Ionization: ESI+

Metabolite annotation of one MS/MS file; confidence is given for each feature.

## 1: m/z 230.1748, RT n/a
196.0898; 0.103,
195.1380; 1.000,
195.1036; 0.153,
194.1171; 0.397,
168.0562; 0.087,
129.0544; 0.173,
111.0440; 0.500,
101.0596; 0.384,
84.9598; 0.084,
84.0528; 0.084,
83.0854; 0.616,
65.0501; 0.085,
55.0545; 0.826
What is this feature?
The ion is C12H24NO3+. Confidence 1.00.
Peak formulas, by exact mass: 195.1380 C12H19O2+ (H2O + NH3 lost) | 129.0544 C6H9O3+ | 111.0440 C6H7O2+ | 101.0596 C5H9O2+ | 83.0854 C6H11+ | 55.0545 C4H7+

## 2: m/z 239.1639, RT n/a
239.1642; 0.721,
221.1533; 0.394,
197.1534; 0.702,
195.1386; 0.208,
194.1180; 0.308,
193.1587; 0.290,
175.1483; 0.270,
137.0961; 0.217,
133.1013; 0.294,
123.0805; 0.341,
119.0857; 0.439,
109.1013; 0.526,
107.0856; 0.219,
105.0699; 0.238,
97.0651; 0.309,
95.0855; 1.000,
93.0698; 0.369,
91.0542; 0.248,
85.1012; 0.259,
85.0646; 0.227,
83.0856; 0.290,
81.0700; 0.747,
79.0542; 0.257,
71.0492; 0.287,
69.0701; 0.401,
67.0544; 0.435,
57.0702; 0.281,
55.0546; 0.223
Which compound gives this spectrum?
The ion is C14H23O3+. Confidence 1.00.
Peak formulas, by exact mass: 239.1642 C14H23O3+ (precursor) | 221.1533 C14H21O2+ (H2O lost) | 197.1534 C12H21O2+ (C2H2O lost) | 195.1386 C12H19O2+ (C2H4O lost) | 193.1587 C13H21O+ (CH2O2 lost) | 175.1483 C13H19+ (CH2O2 + H2O lost) | 137.0961 C9H13O+ | 133.1013 C10H13+ | 123.0805 C8H11O+ | 119.0857 C9H11+ | 109.1013 C8H13+ | 107.0856 C8H11+ | 105.0699 C8H9+ | 97.0651 C6H9O+ | 95.0855 C7H11+ | 93.0698 C7H9+ | 91.0542 C7H7+ | 85.1012 C6H13+ | 85.0646 C5H9O+ | 83.0856 C6H11+ | 81.0700 C6H9+ | 79.0542 C6H7+ | 71.0492 C4H7O+ | 69.0701 C5H9+ | 67.0544 C5H7+ | 57.0702 C4H9+ | 55.0546 C4H7+

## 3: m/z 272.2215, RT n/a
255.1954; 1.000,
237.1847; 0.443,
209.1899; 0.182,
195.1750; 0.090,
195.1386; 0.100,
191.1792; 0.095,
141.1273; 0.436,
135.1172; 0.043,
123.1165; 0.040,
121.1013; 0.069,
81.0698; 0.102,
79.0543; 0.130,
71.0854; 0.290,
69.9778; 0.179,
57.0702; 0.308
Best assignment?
The ion is C15H30NO3+. Confidence 1.00.
Peak formulas, by exact mass: 255.1954 C15H27O3+ (NH3 lost) | 237.1847 C15H25O2+ (H2O + NH3 lost) | 209.1899 C14H25O+ (CH5NO2 lost) | 195.1750 C13H23O+ (C2H7NO2 lost) | 195.1386 C12H19O2+ (C3H11NO lost) | 191.1792 C14H23+ (CH7NO3 lost) | 141.1273 C9H17O+ | 135.1172 C10H15+ | 123.1165 C9H15+ | 121.1013 C9H13+ | 81.0698 C6H9+ | 79.0543 C6H7+ | 71.0854 C5H11+ | 57.0702 C4H9+

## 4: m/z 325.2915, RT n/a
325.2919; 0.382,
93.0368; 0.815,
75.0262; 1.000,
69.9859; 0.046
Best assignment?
No annotation.
